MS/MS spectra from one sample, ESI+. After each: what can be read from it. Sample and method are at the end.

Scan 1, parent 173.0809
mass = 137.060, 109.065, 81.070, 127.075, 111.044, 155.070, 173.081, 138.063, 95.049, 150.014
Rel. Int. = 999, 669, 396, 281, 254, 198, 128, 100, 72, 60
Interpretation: The ion is C8H13O4+. Retention time: 83 s.
Peak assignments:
- 81.070 = C6H9+
- 95.049 = C6H7O+
- 109.065 = C7H9O+
- 111.044 = C6H7O2+
- 127.075 = C7H11O2+
- 137.060 = C8H9O2+
- 155.070 = C8H11O3+
- 173.081 = precursor

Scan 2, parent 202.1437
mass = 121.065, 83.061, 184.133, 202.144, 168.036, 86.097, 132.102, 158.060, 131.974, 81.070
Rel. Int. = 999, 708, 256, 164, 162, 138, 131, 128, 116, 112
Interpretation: The ion is C10H20NO3+. Retention time: 80 s.
Peak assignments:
- 81.070 = C6H9+
- 86.097 = C5H12N+
- 121.065 = C8H9O+
- 132.102 = C6H14NO2+
- 184.133 = C10H18NO2+
- 202.144 = precursor

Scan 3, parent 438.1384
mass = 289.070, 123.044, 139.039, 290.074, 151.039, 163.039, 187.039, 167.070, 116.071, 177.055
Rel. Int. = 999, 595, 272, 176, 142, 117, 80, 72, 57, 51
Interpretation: Likely formula C20H20O10 ([M+NH4]+, ion C20H24NO10+). Retention time: 93 s.
Peak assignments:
- 123.044 = C7H7O2+
- 139.039 = C7H7O3+
- 151.039 = C8H7O3+
- 163.039 = C9H7O3+
- 167.070 = C9H11O3+
- 177.055 = C10H9O3+
- 187.039 = C11H7O3+
- 289.070 = C15H13O6+

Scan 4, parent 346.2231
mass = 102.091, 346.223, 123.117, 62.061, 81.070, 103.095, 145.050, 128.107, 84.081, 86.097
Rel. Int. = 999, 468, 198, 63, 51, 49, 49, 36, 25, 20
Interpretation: Likely formula C17H31NO6 ([M+H]+, ion C17H32NO6+). Retention time: 79 s.
Peak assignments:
- 62.061 = C2H8NO+
- 81.070 = C6H9+
- 102.091 = C5H12NO+
- 123.117 = C9H15+
- 145.050 = C6H9O4+
- 346.223 = precursor
Chance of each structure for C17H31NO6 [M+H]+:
- CC1(C)CC(OC(=O)CCC(=O)OCCO)CC(C)(C)N1CCO (in silico), p=0.16
- CC1(C)CC(OCCOC(=O)CCC(=O)O)CC(C)(C)N1CCO (in silico), p=0.05
- other, p=0.79

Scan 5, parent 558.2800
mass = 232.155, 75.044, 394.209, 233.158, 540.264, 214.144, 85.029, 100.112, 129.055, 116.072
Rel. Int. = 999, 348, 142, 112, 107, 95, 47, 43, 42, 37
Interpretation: Unassigned. Retention time: 57 s.

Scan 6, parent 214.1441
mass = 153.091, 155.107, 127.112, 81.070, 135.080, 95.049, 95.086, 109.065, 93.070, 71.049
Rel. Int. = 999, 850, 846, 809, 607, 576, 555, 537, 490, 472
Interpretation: The ion is C11H20NO3+. Retention time: 97 s.
Peak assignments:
- 71.049 = C4H7O+
- 81.070 = C6H9+
- 93.070 = C7H9+
- 95.049 = C6H7O+
- 95.086 = C7H11+
- 109.065 = C7H9O+
- 127.112 = C8H15O+
- 135.080 = C9H11O+
- 153.091 = C9H13O2+
- 155.107 = C9H15O2+

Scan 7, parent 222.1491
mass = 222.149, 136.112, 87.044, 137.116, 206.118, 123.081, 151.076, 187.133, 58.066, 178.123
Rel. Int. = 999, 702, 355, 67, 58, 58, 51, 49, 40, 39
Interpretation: The ion is C13H20NO2+. Retention time: 101 s.
Peak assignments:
- 58.066 = C3H8N+
- 87.044 = C4H7O2+
- 123.081 = C8H11O+
- 136.112 = C9H14N+
- 151.076 = C9H11O2+
- 178.123 = C11H16NO+
- 206.118 = C12H16NO2+
- 222.149 = precursor

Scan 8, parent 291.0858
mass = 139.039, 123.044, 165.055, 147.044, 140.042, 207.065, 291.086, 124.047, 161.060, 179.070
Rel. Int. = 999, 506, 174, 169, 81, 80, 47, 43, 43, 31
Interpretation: C15H14O6, seen as [M+H]+. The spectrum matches epicatechin, Oc1cc(O)c2c(c1)OC(c1ccc(O)c(O)c1)C(O)C2 (MSI level 2). The isomer 3`,4,4`,5,7-Pentahydroxyflavan (Oc1cc(O)c2c(c1)OC(c1ccc(O)c(O)c1)CC2O) fits about as well. Retention time: 92 s.
Peak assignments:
- 123.044 = C7H7O2+
- 139.039 = C7H7O3+
- 147.044 = C9H7O2+
- 161.060 = C10H9O2+
- 165.055 = C9H9O3+
- 179.070 = C10H11O3+
- 207.065 = C11H11O4+
- 291.086 = precursor

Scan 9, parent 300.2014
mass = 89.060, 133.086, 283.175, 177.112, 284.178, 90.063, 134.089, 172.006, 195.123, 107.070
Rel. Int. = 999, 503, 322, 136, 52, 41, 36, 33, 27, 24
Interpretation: [M+NH4]+ of C12H26O7: Hexaethylene glycol, OCCOCCOCCOCCOCCOCCO. Retention time: 92 s.
Peak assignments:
- 89.060 = C4H9O2+ (*CCOCCO)
- 133.086 = C6H13O3+ (*CCOCCOCCO)
- 283.175 = C12H27O7+
Chance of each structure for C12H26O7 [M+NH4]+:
- Hexaethylene glycol, OCCOCCOCCOCCOCCOCCO, p=0.94
- other, p=0.06

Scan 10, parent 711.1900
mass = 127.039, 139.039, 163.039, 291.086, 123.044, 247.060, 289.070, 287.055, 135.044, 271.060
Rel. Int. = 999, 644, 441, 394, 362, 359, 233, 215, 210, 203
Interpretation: Likely formula C35H34O16 ([M+H]+, ion C35H35O16+). Retention time: 95 s.
Peak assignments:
- 123.044 = C7H7O2+
- 127.039 = C6H7O3+
- 135.044 = C8H7O2+
- 139.039 = C7H7O3+
- 163.039 = C9H7O3+
- 247.060 = C13H11O5+
- 271.060 = C15H11O5+
- 287.055 = C15H11O6+
- 289.070 = C15H13O6+
- 291.086 = C15H15O6+
Chance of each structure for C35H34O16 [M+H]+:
- Oc1cc(O)c2c(c1)OC(c1ccc(O)c(O)c1)C(OC1OCC(O)C(O)C1O)C2c1c(O)cc(O)c2c1OC(c1ccc(O)c(O)c1)C(O)C2 (in silico), p=0.16
- Oc1cc(O)c2c(c1)OC(c1ccc(O)c(O)c1)C(O)C2c1c(OC2OCC(O)C(O)C2O)cc(O)c2c1OC(c1ccc(O)c(O)c1)C(O)C2, p=0.06
- other, p=0.78

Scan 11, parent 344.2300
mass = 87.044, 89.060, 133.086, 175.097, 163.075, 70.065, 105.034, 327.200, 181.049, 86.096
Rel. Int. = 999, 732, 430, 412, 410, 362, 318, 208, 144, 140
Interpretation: The ion is C14H34NO8+. Retention time: 82 s.
Peak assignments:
- 87.044 = C4H7O2+
- 89.060 = C4H9O2+
- 105.034 = C7H5O+
- 133.086 = C6H13O3+
- 163.075 = C10H11O2+
- 175.097 = C8H15O4+
- 327.200 = C14H31O8+

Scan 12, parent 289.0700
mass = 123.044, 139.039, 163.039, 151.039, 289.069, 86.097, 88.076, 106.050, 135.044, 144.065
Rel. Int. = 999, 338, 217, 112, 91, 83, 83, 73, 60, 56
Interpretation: Likely formula C15H12O6 ([M+H]+, ion C15H13O6+). Retention time: 92 s.
Peak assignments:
- 123.044 = C7H7O2+
- 135.044 = C8H7O2+
- 139.039 = C7H7O3+
- 151.039 = C8H7O3+
- 163.039 = C9H7O3+
- 289.069 = precursor

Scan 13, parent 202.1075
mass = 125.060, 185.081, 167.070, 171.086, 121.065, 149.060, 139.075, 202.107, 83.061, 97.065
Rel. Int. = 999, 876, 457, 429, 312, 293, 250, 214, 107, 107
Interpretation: The ion is C9H16NO4+. Retention time: 62 s.
Peak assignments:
- 97.065 = C6H9O+
- 121.065 = C8H9O+
- 125.060 = C7H9O2+
- 139.075 = C8H11O2+
- 149.060 = C9H9O2+
- 167.070 = C9H11O3+
- 185.081 = C9H13O4+
- 202.107 = precursor

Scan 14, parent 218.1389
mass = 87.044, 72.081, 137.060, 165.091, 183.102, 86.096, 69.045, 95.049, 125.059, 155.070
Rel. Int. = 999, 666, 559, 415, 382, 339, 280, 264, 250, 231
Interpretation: The ion is C10H20NO4+. Retention time: 83 s.
Peak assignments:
- 87.044 = C4H7O2+
- 95.049 = C6H7O+
- 125.059 = C7H9O2+
- 137.060 = C8H9O2+
- 155.070 = C8H11O3+
- 165.091 = C10H13O2+
- 183.102 = C10H15O3+

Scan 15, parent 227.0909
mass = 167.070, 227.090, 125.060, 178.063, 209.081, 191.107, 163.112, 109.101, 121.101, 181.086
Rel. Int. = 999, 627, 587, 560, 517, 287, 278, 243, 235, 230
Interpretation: Level 4: C11H15O5+. Retention time: 103 s.
Peak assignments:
- 109.101 = C8H13+
- 121.101 = C9H13+
- 125.060 = C7H9O2+
- 167.070 = C9H11O3+
- 178.063 = C10H10O3+•
- 181.086 = C10H13O3+
- 209.081 = C11H13O4+
- 227.090 = precursor

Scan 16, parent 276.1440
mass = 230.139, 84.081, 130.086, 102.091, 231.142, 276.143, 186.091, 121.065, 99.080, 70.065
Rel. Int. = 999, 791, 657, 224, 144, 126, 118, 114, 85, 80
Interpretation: Likely formula C12H21NO6 ([M+H]+, ion C12H22NO6+). Class: Carboxylic acids and derivatives. Retention time: 88 s.
Peak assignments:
- 70.065 = C4H8N+
- 84.081 = C5H10N+
- 99.080 = C6H11O+
- 102.091 = C5H12NO+
- 121.065 = C8H9O+
- 130.086 = C6H12NO2+
- 186.091 = C12H12NO+
- 230.139 = C11H20NO4+
- 276.143 = precursor

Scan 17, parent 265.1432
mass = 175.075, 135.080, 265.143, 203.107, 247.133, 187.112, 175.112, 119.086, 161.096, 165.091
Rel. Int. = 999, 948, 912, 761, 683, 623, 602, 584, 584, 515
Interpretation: The ion is C15H21O4+. Retention time: 94 s.
Peak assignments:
- 119.086 = C9H11+
- 135.080 = C9H11O+
- 161.096 = C11H13O+
- 165.091 = C10H13O2+
- 175.075 = C11H11O2+
- 175.112 = C12H15O+
- 187.112 = C13H15O+
- 203.107 = C13H15O2+
- 247.133 = C15H19O3+
- 265.143 = precursor

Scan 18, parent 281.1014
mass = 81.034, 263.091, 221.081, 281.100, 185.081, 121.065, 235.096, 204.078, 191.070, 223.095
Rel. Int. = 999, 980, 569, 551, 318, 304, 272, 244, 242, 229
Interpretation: The ion is best explained as C14H17O6+. Retention time: 103 s.
Peak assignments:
- 81.034 = C5H5O+
- 121.065 = C8H9O+
- 185.081 = C9H13O4+
- 191.070 = C11H11O3+
- 204.078 = C12H12O3+•
- 221.081 = C12H13O4+
- 235.096 = C13H15O4+
- 263.091 = C14H15O5+
- 281.100 = precursor

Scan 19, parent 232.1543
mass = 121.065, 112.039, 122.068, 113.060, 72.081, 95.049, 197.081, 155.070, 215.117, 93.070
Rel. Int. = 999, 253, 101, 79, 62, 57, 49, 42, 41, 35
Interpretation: The ion is C11H22NO4+. Retention time: 79 s.
Peak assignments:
- 95.049 = C6H7O+
- 113.060 = C6H9O2+
- 121.065 = C8H9O+
- 155.070 = C8H11O3+

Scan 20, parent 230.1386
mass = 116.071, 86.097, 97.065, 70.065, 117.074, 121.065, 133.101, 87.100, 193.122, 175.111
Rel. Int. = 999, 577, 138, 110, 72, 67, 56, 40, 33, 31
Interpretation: The ion is C11H20NO4+. Retention time: 69 s.
Peak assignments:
- 70.065 = C4H8N+
- 86.097 = C5H12N+
- 97.065 = C6H9O+
- 116.071 = C5H10NO2+
- 121.065 = C8H9O+
- 133.101 = C10H13+

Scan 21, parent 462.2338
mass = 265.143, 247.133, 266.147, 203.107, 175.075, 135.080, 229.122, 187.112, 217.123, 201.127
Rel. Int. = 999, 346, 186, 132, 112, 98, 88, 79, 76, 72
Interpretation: Likely formula C21H32O10 ([M+NH4]+, ion C21H36NO10+). Retention time: 93 s.
Peak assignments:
- 135.080 = C9H11O+
- 175.075 = C11H11O2+
- 187.112 = C13H15O+
- 201.127 = C14H17O+
- 203.107 = C13H15O2+
- 217.123 = C14H17O2+
- 229.122 = C15H17O2+
- 247.133 = C15H19O3+
- 265.143 = C15H21O4+
Chance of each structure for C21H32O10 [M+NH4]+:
- dihydrophaseic acid 4-O-glucoside, CC(C=CC1(O)C2(C)COC1(C)CC(OC1OC(CO)C(O)C(O)C1O)C2)=CC(=O)O, p=0.28
- CC1C2(OC3OC(CO)C(O)C(O)C3O)CC34CC(=O)OC3(CC(O)C4C)C1(C)CO2, p=0.05
- other, p=0.67

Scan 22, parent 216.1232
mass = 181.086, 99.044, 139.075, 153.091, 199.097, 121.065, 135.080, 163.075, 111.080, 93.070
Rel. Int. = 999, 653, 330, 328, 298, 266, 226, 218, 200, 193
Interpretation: The ion is C10H18NO4+. Possibly formed in the source. Retention time: 87 s.
Peak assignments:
- 93.070 = C7H9+
- 99.044 = C5H7O2+
- 111.080 = C7H11O+
- 121.065 = C8H9O+
- 135.080 = C9H11O+
- 139.075 = C8H11O2+
- 153.091 = C9H13O2+
- 163.075 = C10H11O2+
- 181.086 = C10H13O3+
- 199.097 = C10H15O4+

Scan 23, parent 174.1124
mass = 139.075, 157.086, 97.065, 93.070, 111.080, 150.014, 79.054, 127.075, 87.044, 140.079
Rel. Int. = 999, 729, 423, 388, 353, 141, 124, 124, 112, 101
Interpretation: The ion is C8H16NO3+. Retention time: 72 s.
Peak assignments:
- 79.054 = C6H7+
- 87.044 = C4H7O2+
- 93.070 = C7H9+
- 97.065 = C6H9O+
- 111.080 = C7H11O+
- 127.075 = C7H11O2+
- 139.075 = C8H11O2+
- 157.086 = C8H13O3+

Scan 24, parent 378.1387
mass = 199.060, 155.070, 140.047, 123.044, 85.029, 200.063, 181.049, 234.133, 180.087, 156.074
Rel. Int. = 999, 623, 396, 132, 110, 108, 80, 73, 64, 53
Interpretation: Glucosyringic acid, COc1cc(C(=O)O)cc(OC)c1OC1OC(CO)C(O)C(O)C1O or a close isomer (C15H20O10, [M+NH4]+). Retention time: 68 s.
Peak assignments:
- 85.029 = C4H5O2+
- 123.044 = C7H7O2+
- 140.047 = C7H8O3+•
- 155.070 = C8H11O3+
- 180.087 = C6H14NO5+
- 181.049 = C9H9O4+
- 199.060 = C9H11O5+
- 234.133 = C10H20NO5+
Chance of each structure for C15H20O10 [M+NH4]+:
- Glucosyringic acid, COc1cc(C(=O)O)cc(OC)c1OC1OC(CO)C(O)C(O)C1O, p=0.40
- Benzoic acid + 1O, 2MeO, O-Hex, COc1cc(C(=O)OC2OC(CO)C(O)C(O)C2O)cc(OC)c1O, p=0.12
- other, p=0.48

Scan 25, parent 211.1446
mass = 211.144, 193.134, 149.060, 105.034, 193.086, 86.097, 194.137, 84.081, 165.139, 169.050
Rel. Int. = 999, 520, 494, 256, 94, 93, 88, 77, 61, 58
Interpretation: The ion is C11H19N2O2+. Possibly formed in the source. Retention time: 93 s.
Peak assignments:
- 84.081 = C5H10N+
- 86.097 = C5H12N+
- 105.034 = C7H5O+
- 165.139 = C10H17N2+
- 193.134 = C11H17N2O+
- 211.144 = precursor

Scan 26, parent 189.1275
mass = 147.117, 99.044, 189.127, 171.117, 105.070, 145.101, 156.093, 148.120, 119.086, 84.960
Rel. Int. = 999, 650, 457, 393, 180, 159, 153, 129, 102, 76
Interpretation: The ion is C13H17O+. Retention time: 80 s.
Peak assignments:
- 105.070 = C8H9+
- 119.086 = C9H11+
- 145.101 = C11H13+
- 147.117 = C11H15+
- 156.093 = C12H12+•
- 171.117 = C13H15+
- 189.127 = precursor

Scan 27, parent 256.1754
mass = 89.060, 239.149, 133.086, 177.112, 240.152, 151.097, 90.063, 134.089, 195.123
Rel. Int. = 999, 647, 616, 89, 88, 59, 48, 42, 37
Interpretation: [M+NH4]+ of C10H22O6: pentaethylene glycol, OCCOCCOCCOCCOCCO. Retention time: 70 s.
Peak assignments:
- 89.060 = C4H9O2+ (*CCOCCO)
- 133.086 = C6H13O3+ (*CCOCCOCCO)
- 151.097 = C6H15O4+ (*OCCOCCOCCO)
- 177.112 = C8H17O4+ (*CCOCCOCCOCCO)
- 239.149 = C10H23O6+
Chance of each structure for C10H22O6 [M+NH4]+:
- pentaethylene glycol, OCCOCCOCCOCCOCCO, p=0.91
- other, p=0.09

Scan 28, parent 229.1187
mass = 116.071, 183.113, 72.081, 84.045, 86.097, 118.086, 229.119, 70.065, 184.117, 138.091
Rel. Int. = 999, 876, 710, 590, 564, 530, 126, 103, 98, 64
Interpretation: Likely formula C10H16N2O4 ([M+H]+, ion C10H17N2O4+). Class: Carboxylic acids and derivatives. Retention time: 64 s.
Peak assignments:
- 70.065 = C4H8N+
- 72.081 = C4H10N+
- 84.045 = C4H6NO+
- 86.097 = C5H12N+
- 116.071 = C5H10NO2+
- 118.086 = C5H12NO2+
- 138.091 = C8H12NO+
- 183.113 = C9H15N2O2+
- 229.119 = precursor
Chance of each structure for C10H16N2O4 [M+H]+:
- Pyroglutamylvaline, CC(C)C(NC(=O)C1CCC(=O)N1)C(=O)O, p=0.24
- Hydroxyprolyl-Proline, O=C(O)C1CCCN1C(=O)C1CC(O)CN1, p=0.03
- CC(C)C(N)C(=O)N1C(=O)CCC1C(=O)O, p=0.03
- other, p=0.70

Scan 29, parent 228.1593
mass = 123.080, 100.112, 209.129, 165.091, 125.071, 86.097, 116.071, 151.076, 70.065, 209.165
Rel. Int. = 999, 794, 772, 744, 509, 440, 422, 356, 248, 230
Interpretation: The ion is C12H22NO3+. Retention time: 86 s.
Peak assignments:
- 123.080 = C8H11O+
- 151.076 = C9H11O2+
- 165.091 = C10H13O2+

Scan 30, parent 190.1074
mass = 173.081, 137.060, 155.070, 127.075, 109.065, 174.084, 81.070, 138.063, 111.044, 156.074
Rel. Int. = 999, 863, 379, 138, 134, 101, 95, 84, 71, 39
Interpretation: The ion is C8H16NO4+. Retention time: 84 s.
Peak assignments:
- 81.070 = C6H9+
- 109.065 = C7H9O+
- 111.044 = C6H7O2+
- 127.075 = C7H11O2+
- 137.060 = C8H9O2+
- 155.070 = C8H11O3+
- 173.081 = C8H13O4+

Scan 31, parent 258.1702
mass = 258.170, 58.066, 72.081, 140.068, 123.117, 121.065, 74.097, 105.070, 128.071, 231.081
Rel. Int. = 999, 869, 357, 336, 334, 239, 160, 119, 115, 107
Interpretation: The ion is C13H24NO4+. Retention time: 64 s.
Peak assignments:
- 58.066 = C3H8N+
- 72.081 = C4H10N+
- 74.097 = C4H12N+
- 105.070 = C8H9+
- 121.065 = C8H9O+
- 123.117 = C9H15+
- 128.071 = C6H10NO2+
- 258.170 = precursor
Chance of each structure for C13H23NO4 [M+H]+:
- 4-oxo-4-(2,2,6,6-tetramethylpiperidin-4-yl)oxybutanoic acid, CC1(C)CC(OC(=O)CCC(=O)O)CC(C)(C)N1, p=0.08
- COC(=O)CC(=O)OC1CC(C)(C)NC(C)(C)C1, p=0.07
- other, p=0.85

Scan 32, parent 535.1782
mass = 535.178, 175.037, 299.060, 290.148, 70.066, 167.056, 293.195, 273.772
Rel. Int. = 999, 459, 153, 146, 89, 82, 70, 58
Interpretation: Unassigned. Retention time: 80 s.

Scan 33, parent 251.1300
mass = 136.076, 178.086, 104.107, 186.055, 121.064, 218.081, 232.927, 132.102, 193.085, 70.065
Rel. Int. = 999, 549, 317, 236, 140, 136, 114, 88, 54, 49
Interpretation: Unknown. Retention time: 71 s.

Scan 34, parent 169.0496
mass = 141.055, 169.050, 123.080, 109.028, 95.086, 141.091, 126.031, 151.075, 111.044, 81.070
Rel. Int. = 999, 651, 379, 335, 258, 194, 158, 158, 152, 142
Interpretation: Likely formula C8H8O4 ([M+H]+, ion C8H9O4+). Retention time: 102 s.
Peak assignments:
- 81.070 = C6H9+
- 109.028 = C6H5O2+
- 111.044 = C6H7O2+
- 126.031 = C6H6O3+•
- 141.055 = C7H9O3+
- 169.050 = precursor
Chance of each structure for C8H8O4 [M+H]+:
- 2,6-Dimethoxyquinone, COC1=CC(=O)C=C(OC)C1=O, p=0.18
- 2,5-Dimethoxy-1,4-benzoquinone, COC1=CC(=O)C(OC)=CC1=O, p=0.14
- 4,5-dimethoxycyclohexa-3,5-diene-1,2-dione, COC1=CC(=O)C(=O)C=C1OC, p=0.05
- 3,5-dimethoxycyclohexa-3,5-diene-1,2-dione, COC1=CC(=O)C(=O)C(OC)=C1, p=0.04
- other, p=0.59

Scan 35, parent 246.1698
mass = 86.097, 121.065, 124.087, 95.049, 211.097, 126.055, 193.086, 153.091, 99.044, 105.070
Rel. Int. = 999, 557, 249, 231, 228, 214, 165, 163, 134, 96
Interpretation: The ion is C12H24NO4+. Retention time: 99 s.
Peak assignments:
- 86.097 = C5H12N+
- 95.049 = C6H7O+
- 99.044 = C5H7O2+
- 105.070 = C8H9+
- 121.065 = C8H9O+
- 126.055 = C6H8NO2+
- 153.091 = C9H13O2+

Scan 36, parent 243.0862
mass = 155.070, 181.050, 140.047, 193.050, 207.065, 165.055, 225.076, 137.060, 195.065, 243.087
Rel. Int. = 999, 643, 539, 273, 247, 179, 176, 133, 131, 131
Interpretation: Likely formula C11H14O6 ([M+H]+, ion C11H15O6+). Class: Organooxygen compounds. Retention time: 82 s.
Peak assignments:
- 137.060 = C8H9O2+
- 140.047 = C7H8O3+•
- 155.070 = C8H11O3+
- 165.055 = C9H9O3+
- 181.050 = C9H9O4+
- 193.050 = C10H9O4+
- 195.065 = C10H11O4+
- 207.065 = C11H11O4+
- 225.076 = C11H13O5+
- 243.087 = precursor
Chance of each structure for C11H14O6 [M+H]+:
- 2,3-dihydroxy-1-(4-hydroxy-3,5-dimethoxyphenyl)propan-1-one, COc1cc(C(=O)C(O)CO)cc(OC)c1O, p=0.48
- methyl 2-hydroxy-2-(4-hydroxy-3,5-dimethoxyphenyl)acetate, COC(=O)C(O)c1cc(OC)c(O)c(OC)c1, p=0.04
- other, p=0.48

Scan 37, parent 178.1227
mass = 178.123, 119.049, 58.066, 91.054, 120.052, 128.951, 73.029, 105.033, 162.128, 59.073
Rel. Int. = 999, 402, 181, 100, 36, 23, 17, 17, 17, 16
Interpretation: The ion is C11H16NO+. Retention time: 90 s.
Peak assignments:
- 58.066 = C3H8N+
- 91.054 = C7H7+
- 105.033 = C7H5O+
- 119.049 = C8H7O+
- 178.123 = precursor
Chance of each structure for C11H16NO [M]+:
- (3-formylphenyl)methyl-trimethylazanium, C[N+](C)(C)Cc1cccc(C=O)c1, p=0.34
- (2-formylphenyl)methyl-trimethylazanium, C[N+](C)(C)Cc1ccccc1C=O, p=0.27
- trimethyl(phenacyl)azanium, C[N+](C)(C)CC(=O)c1ccccc1, p=0.16
- (4-formylphenyl)methyl-trimethylazanium, C[N+](C)(C)Cc1ccc(C=O)cc1, p=0.04
- other, p=0.19

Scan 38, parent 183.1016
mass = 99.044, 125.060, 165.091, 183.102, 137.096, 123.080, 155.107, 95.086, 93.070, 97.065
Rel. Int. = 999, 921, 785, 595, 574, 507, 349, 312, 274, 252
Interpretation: The ion is C10H15O3+. Retention time: 90 s.
Peak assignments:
- 93.070 = C7H9+
- 95.086 = C7H11+
- 97.065 = C6H9O+
- 99.044 = C5H7O2+
- 123.080 = C8H11O+
- 125.060 = C7H9O2+
- 137.096 = C9H13O+
- 155.107 = C9H15O2+
- 165.091 = C10H13O2+
- 183.102 = precursor

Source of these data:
Sample origin: Homo sapiens
Mass spectrometer: Q Exactive
Run details: method: C18 reverse phase, positive ESI, Q Exactive; time: day 14; material: feces; extract: ethanol-water (9:1)
